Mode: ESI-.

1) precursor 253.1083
# MAIN PEAKS [above 25% of base peak]
147.0816 [C10H11O- (C3H6O4 lost)], 165.0921 [C10H13O2- (C3H4O3 lost)], 191.1079 [C12H15O2- (CH2O3 lost)], 209.1184 [C12H17O3- (CO2 lost)], 253.1083 [C13H17O5- (precursor)]
# OTHER PEAKS [below 25%]
59.0139 [C2H3O2- (C11H14O3 lost)], 125.0607 [C7H9O2- (C6H8O3 lost)], 139.0767 [C8H11O2- (C5H6O3 lost)], 149.0608 [C9H9O2- (C4H8O3 lost)], 158.0738 [C11H10O-•], 161.0609 [C10H9O2- (C3H8O3 lost)], 164.0843 [C10H12O2-•], 173.0971 [C12H13O- (CH4O4 lost)], 175.0762 [C11H11O2- (C2H6O3 lost)]
ID: Ion C13H17O5-, likely [M-H]- of C13H18O5; structure open. Collision energy 27.5.

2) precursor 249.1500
# MAIN PEAKS [above 25% of base peak]
59.0138 [C2H3O2- (C13H18O lost)], 69.0346 [C4H5O- (C11H16O2 lost)], 87.0088 [C3H3O3- (C12H18 lost)], 231.1389 [C15H19O2- (H2O lost)], 249.1498 [C15H21O3- (precursor)]
# OTHER PEAKS [below 25%]
61.9883, 73.0292 [C3H5O2- (C12H16O lost)], 83.0499 [C5H7O- (C10H14O2 lost)], 85.0291 [C4H5O2- (C11H16O lost)], 133.9575, 193.1219, 205.1240 [C13H17O2- (C2H4O lost)], 205.1602 [C14H21O- (CO2 lost)], 221.1544 [C14H21O2- (CO lost)]
ID: The ion is C15H21O3-. Likely class: Fatty Acyls. Collision energy 27.5.

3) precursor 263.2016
# MAIN PEAKS [above 25% of base peak]
263.2016 [C17H27O2- (precursor)]
# OTHER PEAKS [below 25%]
59.0139 [C2H3O2-], 61.9882, 67.0190, 68.0568, 70.9870, 82.9540, 85.0291 [C4H5O2- (C13H22 lost)], 101.0239, 105.9543, 113.0241, 121.0278, 121.1233, 189.8071
ID: The ion is C17H27O2-. Collision energy 27.5.

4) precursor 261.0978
# MAIN PEAKS [above 25% of base peak]
57.0345 [C3H5O-], 59.0139 [C2H3O2-], 99.0451 [C5H7O2- (C6H10O5 lost)], 101.0244 [C4H5O3- (C7H12O4 lost)], 161.0455 [C6H9O5- (C5H8O2 lost)]
# OTHER PEAKS [below 25%]
74.0246, 96.9600, 117.0556 [C5H9O3- (C6H8O4 lost)], 161.0972, 164.0838, 179.1072, 181.0508, 201.2404, 223.0968
ID: The ion is C11H17O7-. Collision energy 27.5.

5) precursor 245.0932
# MAIN PEAKS [above 25% of base peak]
58.0298 [C2H4NO- (C11H9NO2 lost)], 59.0138, 74.0247 [C2H4NO2- glycinate], 98.0247 [C4H4NO2- (C9H9NO lost)], 116.0503 [C8H6N- from *c1c[nH]c2ccccc12], 203.0830 [C11H11N2O2- (C2H2O lost)], 245.0929 [C13H13N2O3- (precursor)]
# OTHER PEAKS [below 25%]
70.0297 [C3H4NO- (C10H9NO2 lost)], 72.0453 [C3H6NO- (C10H7NO2 lost)], 87.0088, 116.0351 [C4H6NO3- from *C(NC(C)=O)C(=O)O], 142.0667 [C10H8N- (C3H5NO3 lost)], 174.9924, 201.1029 [C12H13N2O- (CO2 lost)]
ID: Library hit: N-Acetyltryptophan; C13H14N2O3; [M-H]-; CC(=O)NC(Cc1c[nH]c2ccccc12)C(=O)O. Collision energy 27.5.

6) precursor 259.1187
# MAIN PEAKS [above 25% of base peak]
59.0139 [C2H3O2-], 73.0294 [C3H5O2- (C9H14O4 lost)], 185.0819 [C9H13O4- (C3H6O2 lost)], 259.1188 [C12H19O6- (precursor)]
# OTHER PEAKS [below 25%]
57.0344 [C3H5O-], 87.0087 [C3H3O3- (C9H16O3 lost)], 97.0656 [C6H9O- (C6H10O5 lost)], 113.0247 [C5H5O3- (C7H14O3 lost)], 123.0817 [C8H11O- (C4H8O5 lost)], 125.0606 [C7H9O2- (C5H10O4 lost)], 167.0715 [C9H11O3- (C3H8O3 lost)], 172.0770, 197.1179 [C11H17O3- (CH2O3 lost)], 199.0979 [C10H15O4- (C2H4O2 lost)]
ID: The ion is C12H19O6-. Collision energy 27.5.

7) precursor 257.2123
# MAIN PEAKS [above 25% of base peak]
211.2068 [C14H27O- (CH2O2 lost)], 257.2124 [C15H29O3- (precursor)]
# OTHER PEAKS [below 25%]
55.0186, 59.0135, 116.9286, 207.1763, 209.1913 [C14H25O- (CH4O2 lost)], 219.8461, 221.8425, 239.2026
ID: The ion is C15H29O3-. Likely class: Fatty Acyls. Collision energy 27.5.

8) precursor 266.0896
# MAIN PEAKS [above 25% of base peak]
133.0155, 150.0421 [C5H4N5O- from *n1cnc2c(=O)[nH]c(N)nc21], 266.0895 [C10H12N5O4- (precursor)]
# OTHER PEAKS [below 25%]
58.0299, 59.0139, 107.0364 [C4H3N4- (C6H9NO4 lost)], 108.0204 [C4H2N3O- (C6H10N2O3 lost)], 119.0501, 126.0308 [C4H4N3O2- (C6H8N2O2 lost)], 134.0358, 149.0345, 176.0579 [C7H6N5O- (C3H6O3 lost)], 180.0663, 222.0770
ID: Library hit: 2'-Deoxyguanosine; C10H13N5O4; [M-H]-; Nc1nc2c(ncn2C2CC(O)C(CO)O2)c(=O)[nH]1. (Purine nucleosides). Collision energy 27.5.

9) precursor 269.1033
# MAIN PEAKS [above 25% of base peak]
151.0766 [C9H11O2- (C4H6O4 lost)], 177.0921 [C11H13O2- (C2H4O4 lost)], 207.1027 [C12H15O3- (CH2O3 lost)], 269.1033 [C13H17O6- (precursor)]
# OTHER PEAKS [below 25%]
69.0346 [C4H5O-], 89.0245 [C3H5O3- (C10H12O3 lost)], 125.0608 [C7H9O2- (C6H8O4 lost)], 147.0819 [C10H11O- (C3H6O5 lost)], 159.0815 [C11H11O- (C2H6O5 lost)], 161.0609 [C10H9O2- (C3H8O4 lost)], 161.0972 [C11H13O- (C2H4O5 lost)], 165.0919 [C10H13O2- (C3H4O4 lost)], 189.0919 [C12H13O2- (CH4O4 lost)], 225.1138 [C12H17O4- (CO2 lost)]
ID: Ion C13H17O6-, likely [M-H]- of C13H18O6; structure open. Collision energy 27.5.

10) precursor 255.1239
# MAIN PEAKS [above 25% of base peak]
153.0921 [C9H13O2- (C4H6O3 lost)], 255.1240 [C13H19O5- (precursor)]
# OTHER PEAKS [below 25%]
57.0346 [C3H5O- (C10H14O4 lost)], 59.0139 [C2H3O2- (C11H16O3 lost)], 73.0296 [C3H5O2- (C10H14O3 lost)], 75.0088 [C2H3O3- (C11H16O2 lost)], 123.0817 [C8H11O- (C5H8O4 lost)], 135.0815 [C9H11O- (C4H8O4 lost)], 137.0970 [C9H13O- (C4H6O4 lost)], 151.1129 [C10H15O- (C3H4O4 lost)], 153.1284 [C10H17O- (C3H2O4 lost)], 181.1238 [C11H17O2- (C2H2O3 lost)], 191.1079 [C12H15O2- (CH2O2 + H2O lost)], 211.1342 [C12H19O3- (CO2 lost)]
ID: Ion C13H19O5-, likely [M-H]- of C13H20O5; structure open. Collision energy 27.5.

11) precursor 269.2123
# MAIN PEAKS [above 25% of base peak]
269.2123 [C16H29O3- (precursor)]
# OTHER PEAKS [below 25%]
57.0346 [C3H5O-], 59.0138 [C2H3O2-], 89.0242 [C3H5O3- (C13H24 lost)], 95.0503 [C6H7O- (C10H22O2 lost)], 97.0658 [C6H9O- (C10H20O2 lost)], 113.0972 [C7H13O- (C9H16O2 lost)], 125.0970, 153.1284 [C10H17O- (C6H12O2 lost)], 169.1599 [C11H21O- (C5H8O2 lost)], 171.1390 [C10H19O2- (C6H10O lost)], 223.2073 [C15H27O- (CH2O2 lost)], 225.2224 [C15H29O- (CO2 lost)], 251.2014 [C16H27O2- (H2O lost)]
ID: The ion is C16H29O3-. Collision energy 27.5.

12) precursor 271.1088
# MAIN PEAKS [above 25% of base peak]
134.0609 [C8H8NO- (C7H7NO2 lost)], 136.0403 [C7H6NO2- (C8H9NO lost)], 228.1033 [C14H14NO2- (HNCO lost)], 238.0748 [C14H10N2O2-•], 253.0982 [C15H13N2O2- (H2O lost)]
# OTHER PEAKS [below 25%]
110.0246 [C5H4NO2- (C10H11NO lost)], 210.0925 [C14H12NO- (CH3NO2 lost)], 213.0809, 223.0874 [C14H11N2O- (CH4O2 lost)], 237.0667 [C14H9N2O2- (CH6O lost)], 241.0615 [C13H9N2O3- (C2H6 lost)], 255.0772 [C14H11N2O3- (CH4 lost)], 256.0850 [C14H12N2O3-•], 271.1088 [C15H15N2O3- (precursor)]
ID: Ion C15H15N2O3-, likely [M-H]- of C15H16N2O3; structure open. Collision energy 27.5.
Chance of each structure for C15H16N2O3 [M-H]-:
Cyclopiamide G, CC1(C)NC(=O)C2C1Cc1cccc3c1C2(O)C(=O)N3: 0.04
C=CC1=C(C)C(=CC2(O)NC(=O)C(C)=C2C=C)NC1=O (in silico): 0.03
CC1=CC(O)Nc2c1cc1c(C)cc(=O)n(C)c1c2O: 0.03
something else: 0.90

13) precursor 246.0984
# MAIN PEAKS [above 25% of base peak]
109.0169 [C5H3NO2-•], 130.0872 [C6H12NO2- (C4H4O4 lost)], 210.0772 [C10H12NO4- (2 H2O lost)]
# OTHER PEAKS [below 25%]
59.0138 [C2H3O2- (C8H13NO4 lost)], 71.0138 [C3H3O2- (C7H13NO4 lost)], 72.0453, 96.0092 [C4H2NO2- (C6H14O4 lost)], 114.0922 [C6H12NO- (C4H4O5 lost)], 140.1081 [C8H14NO- (C2H2O5 lost)], 142.0873 [C7H12NO2- (C3H4O4 lost)], 166.0872 [C9H12NO2- (CH4O4 lost)], 184.0975 [C9H14NO3- (CH2O3 lost)], 228.0877 [C10H14NO5- (H2O lost)], 246.0977 [C10H16NO6- (precursor)]
ID: Ion C10H16NO6-, likely [M-H]- of C10H17NO6; structure open. Likely class: Carboxylic acids and derivatives. Collision energy 27.5.
Chance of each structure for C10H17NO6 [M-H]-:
CCC(C)C(NC(=O)CC(O)C(=O)O)C(=O)O: 0.23
CCC(C)C(NC(=O)C(O)CC(=O)O)C(=O)O (in silico): 0.05
something else: 0.72

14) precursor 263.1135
# MAIN PEAKS [above 25% of base peak]
59.0139 [C2H3O2-]
# OTHER PEAKS [below 25%]
61.9882, 71.0139 [C3H3O2- (C8H16O5 lost)], 73.0295, 82.9540, 83.0140, 85.0294 [C4H5O2- (C7H14O5 lost)], 99.0085, 101.0243 [C4H5O3- (C7H14O4 lost)], 113.0244, 136.0165, 137.0239 [C7H5O3- (C4H14O4 lost)], 161.0451, 221.1031 [C9H17O6- (C2H2O lost)]
ID: Ion C11H19O7-, likely [M-H]- of C11H20O7; structure open. Likely class: Organooxygen compounds. Collision energy 27.5.
Chance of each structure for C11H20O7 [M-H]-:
CC(=O)OCC1OC(OC(C)C)C(O)C(O)C1O (in silico): 0.07
CCCOC1OC(COC(C)=O)C(O)C(O)C1O (in silico): 0.05
something else: 0.88

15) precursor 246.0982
# MAIN PEAKS [above 25% of base peak]
109.0169 [C5H3NO2-•], 130.0872 [C6H12NO2- (C4H4O4 lost)], 210.0773 [C10H12NO4- (2 H2O lost)]
# OTHER PEAKS [below 25%]
59.0139 [C2H3O2- (C8H13NO4 lost)], 71.0139 [C3H3O2- (C7H13NO4 lost)], 96.0091, 114.0195, 114.0924 [C6H12NO- (C4H4O5 lost)], 140.1081 [C8H14NO- (C2H2O5 lost)], 142.0873 [C7H12NO2- (C3H4O4 lost)], 166.0872 [C9H12NO2- (CH4O4 lost)], 184.0973 [C9H14NO3- (CH2O3 lost)], 228.0881 [C10H14NO5- (H2O lost)], 246.0987 [C10H16NO6- (precursor)]
ID: Ion C10H16NO6-, likely [M-H]- of C10H17NO6; structure open. Likely class: Carboxylic acids and derivatives. Collision energy 27.5.
Chance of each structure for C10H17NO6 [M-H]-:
CCC(C)C(NC(=O)CC(O)C(=O)O)C(=O)O: 0.23
CCC(C)C(NC(=O)C(O)CC(=O)O)C(=O)O (in silico): 0.05
something else: 0.72

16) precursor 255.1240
# MAIN PEAKS [above 25% of base peak]
153.0922 [C9H13O2- (C4H6O3 lost)], 255.1240 [C13H19O5- (precursor)]
# OTHER PEAKS [below 25%]
57.0345 [C3H5O- (C10H14O4 lost)], 59.0139 [C2H3O2- (C11H16O3 lost)], 73.0294 [C3H5O2- (C10H14O3 lost)], 75.0088 [C2H3O3- (C11H16O2 lost)], 123.0816 [C8H11O- (C5H8O4 lost)], 135.0816 [C9H11O- (C4H8O4 lost)], 137.0974 [C9H13O- (C4H6O4 lost)], 151.1128 [C10H15O- (C3H4O4 lost)], 153.1285 [C10H17O- (C3H2O4 lost)], 181.1238 [C11H17O2- (C2H2O3 lost)], 191.1080 [C12H15O2- (CH2O2 + H2O lost)], 211.1342 [C12H19O3- (CO2 lost)]
ID: Ion C13H19O5-, likely [M-H]- of C13H20O5; structure open. Collision energy 27.5.

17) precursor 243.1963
# MAIN PEAKS [above 25% of base peak]
243.1964 [C14H27O3- (precursor)]
# OTHER PEAKS [below 25%]
59.0138 [C2H3O2- (C12H24O lost)], 61.9883, 83.0501 [C5H7O- (C9H20O2 lost)], 85.0658 [C5H9O- (C9H18O2 lost)], 99.0813 [C6H11O- (C8H16O2 lost)], 111.0648, 141.1284 [C9H17O- (C5H10O2 lost)], 197.1912 [C13H25O- (CH2O2 lost)], 206.9293, 207.1741, 207.8073, 225.1854 [C14H25O2- (H2O lost)], 241.1804
ID: The ion is C14H27O3-. Collision energy 27.5.

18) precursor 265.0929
# MAIN PEAKS [above 25% of base peak]
59.0139 [C2H3O2-], 71.0139 [C3H3O2- (C7H14O6 lost)], 85.0295 [C4H5O2- (C6H12O6 lost)], 89.0244 [C3H5O3- (C7H12O5 lost)]
# OTHER PEAKS [below 25%]
58.0060, 72.9930 [C2HO3- (C8H16O5 lost)], 95.0136 [C5H3O2- (C5H14O6 lost)], 101.0243 [C4H5O3- (C6H12O5 lost)], 103.0398 [C4H7O3- (C6H10O5 lost)], 113.0244 [C5H5O3- (C5H12O5 lost)], 119.0349 [C4H7O4- (C6H10O4 lost)], 179.0557, 205.1597, 265.0934 [C10H17O8- (precursor)]
ID: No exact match. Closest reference: 2-methylidene-4-[(2R,3R,4S,5S,6R)-3,4,5-trihydroxy-6-(hydroxymethyl)oxan-2-yl]oxybutanoic acid, C=C(CCOC1OC(CO)C(O)C(O)C1O)C(=O)O ([M-H]- 277.0929), shifted by -12.0000 (-C). So [M-H]- of C10H18O8. Collision energy 27.5.

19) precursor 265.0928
# MAIN PEAKS [above 25% of base peak]
59.0138 [C2H3O2-], 71.0138 [C3H3O2- (C7H14O6 lost)], 85.0293 [C4H5O2- (C6H12O6 lost)], 89.0243 [C3H5O3- (C7H12O5 lost)]
# OTHER PEAKS [below 25%]
72.9930 [C2HO3- (C8H16O5 lost)], 92.1162, 95.0137 [C5H3O2- (C5H14O6 lost)], 101.0242 [C4H5O3- (C6H12O5 lost)], 103.0399 [C4H7O3- (C6H10O5 lost)], 113.0242 [C5H5O3- (C5H12O5 lost)], 119.0347 [C4H7O4- (C6H10O4 lost)], 143.0349 [C6H7O4- (C4H10O4 lost)], 179.0565, 265.0936 [C10H17O8- (precursor)]
ID: Level 3: related to the [M-H]- ion of 2-methylidene-4-[(2R,3R,4S,5S,6R)-3,4,5-trihydroxy-6-(hydroxymethyl)oxan-2-yl]oxybutanoic acid, C=C(CCOC1OC(CO)C(O)C(O)C1O)C(=O)O, with -C (-12.0000 Da). Ion C10H17O8-, neutral C10H18O8. Collision energy 27.5.

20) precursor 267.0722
# MAIN PEAKS [above 25% of base peak]
59.0139 [C2H3O2-], 71.0138 [C3H3O2- (C6H12O7 lost)], 85.0295 [C4H5O2- (C5H10O7 lost)], 113.0245 [C5H5O3- (C4H10O6 lost)], 115.0037 [C4H3O4- (C5H12O5 lost)], 133.0143 [C4H5O5- (C5H10O4 lost)], 267.0724 [C9H15O9- (precursor)]
# OTHER PEAKS [below 25%]
57.0345 [C3H5O-], 72.9932 [C2HO3- (C7H14O6 lost)], 75.0087 [C2H3O3- (C7H12O6 lost)], 87.0087 [C3H3O3- (C6H12O6 lost)], 89.0244 [C3H5O3- (C6H10O6 lost)], 95.0137 [C5H3O2- (C4H12O7 lost)], 99.0086 [C4H3O3- (C5H12O6 lost)]
ID: Ion C9H15O9-, likely [M-H]- of C9H16O9; structure open. Collision energy 27.5.
Chance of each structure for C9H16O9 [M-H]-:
O=C(O)C1OC(OCC(O)CO)C(O)C(O)C1O (in silico): 0.06
O=C(O)C1OC(C(O)C(O)CO)C(O)C(O)C1O: 0.05
O=C(O)C1OC(OC(CO)CO)C(O)C(O)C1O (in silico): 0.04
something else: 0.85

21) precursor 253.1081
# MAIN PEAKS [above 25% of base peak]
59.0139 [C2H3O2- (C11H14O3 lost)], 147.0817 [C10H11O- (C3H6O4 lost)], 165.0920 [C10H13O2- (C3H4O3 lost)], 191.1079 [C12H15O2- (CH2O3 lost)], 209.1183 [C12H17O3- (CO2 lost)], 253.1083 [C13H17O5- (precursor)]
# OTHER PEAKS [below 25%]
124.0530 [C7H8O2-•], 125.0604 [C7H9O2- (C6H8O3 lost)], 139.0768 [C8H11O2- (C5H6O3 lost)], 158.0736 [C11H10O-•], 164.0845 [C10H12O2-•], 173.0974 [C12H13O- (CH4O4 lost)], 175.0763 [C11H11O2- (C2H6O3 lost)], 193.0719
ID: Ion C13H17O5-, likely [M-H]- of C13H18O5; structure open. Collision energy 27.5.

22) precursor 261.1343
# MAIN PEAKS [above 25% of base peak]
125.0971 [C8H13O- (C4H8O5 lost)], 187.0975 [C9H15O4- (C3H6O2 lost)]
# OTHER PEAKS [below 25%]
57.0345 [C3H5O-], 59.0139, 97.0658 [C6H9O- (C6H12O5 lost)], 123.0815 [C8H11O- (C4H10O5 lost)], 143.1079, 169.0867, 261.1343 [C12H21O6- (precursor)]
ID: The ion is C12H21O6-. Likely class: Hydroxy acids and derivatives. Collision energy 27.5.

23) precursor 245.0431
# MAIN PEAKS [above 25% of base peak]
78.9590 [O3P- (C6H14O5 lost)], 96.9695 [H2O4P- (C6H12O4 lost)], 152.9959 [C3H6O5P- (C3H8O3 lost)], 171.0064 [C3H8O6P- (C3H6O2 lost)], 245.0433 [C6H14O8P- (precursor)]
# OTHER PEAKS [below 25%]
94.9808, 115.0038, 128.0356, 133.0141 [C4H5O5- (C2H9O3P lost)]
ID: The ion is C6H14O8P-. Collision energy 27.5.

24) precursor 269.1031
# MAIN PEAKS [above 25% of base peak]
151.0764 [C9H11O2- (C4H6O4 lost)], 177.0920 [C11H13O2- (C2H4O4 lost)], 207.1026 [C12H15O3- (CH2O3 lost)], 269.1031 [C13H17O6- (precursor)]
# OTHER PEAKS [below 25%]
69.0345 [C4H5O-], 125.0608 [C7H9O2- (C6H8O4 lost)], 133.0660 [C9H9O- (C4H8O5 lost)], 147.0814 [C10H11O- (C3H6O5 lost)], 159.0818 [C11H11O- (C2H6O5 lost)], 161.0609 [C10H9O2- (C3H8O4 lost)], 161.0969 [C11H13O- (C2H4O5 lost)], 165.0919 [C10H13O2- (C3H4O4 lost)], 189.0919 [C12H13O2- (CH4O4 lost)], 225.1130 [C12H17O4- (CO2 lost)]
ID: Ion C13H17O6-, likely [M-H]- of C13H18O6; structure open. Collision energy 27.5.

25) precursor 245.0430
# MAIN PEAKS [above 25% of base peak]
78.9590 [O3P- (C6H14O5 lost)], 152.9958 [C3H6O5P- (C3H8O3 lost)], 171.0063 [C3H8O6P- (C3H6O2 lost)], 245.0433 [C6H14O8P- (precursor)]
# OTHER PEAKS [below 25%]
80.9650, 94.9808, 96.9695 [H2O4P- (C6H12O4 lost)]
ID: The ion is C6H14O8P-. Collision energy 27.5.

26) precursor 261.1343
# MAIN PEAKS [above 25% of base peak]
125.0970 [C8H13O- (C4H8O5 lost)], 187.0974 [C9H15O4- (C3H6O2 lost)], 261.1341 [C12H21O6- (precursor)]
# OTHER PEAKS [below 25%]
57.0345 [C3H5O-], 59.0137 [C2H3O2-], 89.0243, 91.0398, 97.0658 [C6H9O- (C6H12O5 lost)], 123.0816 [C8H11O- (C4H10O5 lost)], 143.1074, 169.0870, 188.1012
ID: The ion is C12H21O6-. Collision energy 27.5.

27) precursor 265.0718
# MAIN PEAKS [above 25% of base peak]
89.0244 [C3H5O3- (C10H8O3 lost)], 134.0373 [C8H6O2-•], 160.0165, 175.0399 [C10H7O3- (C3H6O3 lost)], 193.0505 [C10H9O4- (C3H4O2 lost)]
# OTHER PEAKS [below 25%]
59.0138 [C2H3O2-], 117.0344 [C8H5O- (C5H8O5 lost)], 132.0216, 149.0607 [C9H9O2- (C4H4O4 lost)], 178.0273, 265.0714 [C13H13O6- (precursor)]
ID: Ion C13H13O6-, likely [M-H]- of C13H14O6; structure open. Likely class: Cinnamic acids and derivatives. Collision energy 27.5.

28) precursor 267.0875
# MAIN PEAKS [above 25% of base peak]
133.0295 [C8H5O2- (C5H10O4 lost)], 134.0374 [C8H6O2-•], 160.0166, 175.0401 [C10H7O3- (C3H8O3 lost)], 177.0194 [C9H5O4- (C4H10O2 lost)], 252.0641 [C12H12O6-•], 267.0877 [C13H15O6- (precursor)]
# OTHER PEAKS [below 25%]
59.0138 [C2H3O2-], 105.0345 [C7H5O- (C6H10O5 lost)], 132.0217, 148.0529, 149.0609 [C9H9O2- (C4H6O4 lost)], 179.0352 [C9H7O4- (C4H8O2 lost)], 193.0506 [C10H9O4- (C3H6O2 lost)]
ID: The ion is C13H15O6-. Likely class: Cinnamic acids and derivatives. Collision energy 27.5.

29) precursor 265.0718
# MAIN PEAKS [above 25% of base peak]
135.0451 [C8H7O2- (C5H6O4 lost)], 163.0401 [C9H7O3- (C4H6O3 lost)], 235.0248 [C11H7O6- (C2H6 lost)], 250.0483 [C12H10O6-•], 265.0717 [C13H13O6- (precursor)]
# OTHER PEAKS [below 25%]
59.0138 [C2H3O2-], 95.0138 [C5H3O2- (C8H10O4 lost)], 107.0501 [C7H7O- (C6H6O5 lost)], 119.0499 [C8H7O- (C5H6O5 lost)], 123.0087, 147.0451 [C9H7O2- (C4H6O4 lost)], 191.0351 [C10H7O4- (C3H6O2 lost)], 205.1593, 249.0402 [C12H9O6- (CH4 lost)]
ID: The ion is C13H13O6-. Collision energy 27.5.

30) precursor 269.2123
# MAIN PEAKS [above 25% of base peak]
269.2125 [C16H29O3- (precursor)]
# OTHER PEAKS [below 25%]
59.0138 [C2H3O2-], 72.9929, 75.0085 [C2H3O3- (C14H26 lost)], 84.0216, 89.0243 [C3H5O3- (C13H24 lost)], 115.0424, 197.1907 [C13H25O- (C3H4O2 lost)], 198.9919, 223.2070 [C15H27O- (CH2O2 lost)], 251.2016 [C16H27O2- (H2O lost)], 267.1959
ID: The ion is C16H29O3-. Collision energy 27.5.

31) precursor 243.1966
# MAIN PEAKS [above 25% of base peak]
243.1965 [C14H27O3- (precursor)]
# OTHER PEAKS [below 25%]
59.0138 [C2H3O2- (C12H24O lost)], 61.9883, 97.0656 [C6H9O- (C8H18O2 lost)], 99.0814 [C6H11O- (C8H16O2 lost)], 113.0970 [C7H13O- (C7H14O2 lost)], 127.1127 [C8H15O- (C6H12O2 lost)], 141.1287 [C9H17O- (C5H10O2 lost)], 197.1911 [C13H25O- (CH2O2 lost)], 225.1862 [C14H25O2- (H2O lost)], 241.1806
ID: The ion is C14H27O3-. Likely class: Fatty Acyls. Collision energy 27.5.

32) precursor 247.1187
# MAIN PEAKS [above 25% of base peak]
111.0816 [C7H11O- (C4H8O5 lost)], 173.0819 [C8H13O4- (C3H6O2 lost)], 247.1187 [C11H19O6- (precursor)]
# OTHER PEAKS [below 25%]
57.0346 [C3H5O- (C8H14O5 lost)], 59.0138 [C2H3O2- (C9H16O4 lost)], 71.0139, 83.0502 [C5H7O- (C6H12O5 lost)], 89.0246, 109.0660, 129.0917 [C7H13O2- (C4H6O4 lost)]
ID: The ion is C11H19O6-. Likely class: Hydroxy acids and derivatives. Collision energy 27.5.

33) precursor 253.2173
# MAIN PEAKS [above 25% of base peak]
253.2173 [C16H29O2- (precursor)]
# OTHER PEAKS [below 25%]
59.0139 [C2H3O2- (C14H26 lost)], 83.0501, 138.9862, 193.0720, 235.2069 [C16H27O- (H2O lost)]
ID: Ion C16H29O2-, likely [M-H]- of C16H30O2; structure open. Collision energy 27.5.

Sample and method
Source given for the study: Triticum aestivum
Instrument: Q Exactive
Project: Reference metabolome of Triticum aestivum, several tissues, redundant spectra removed
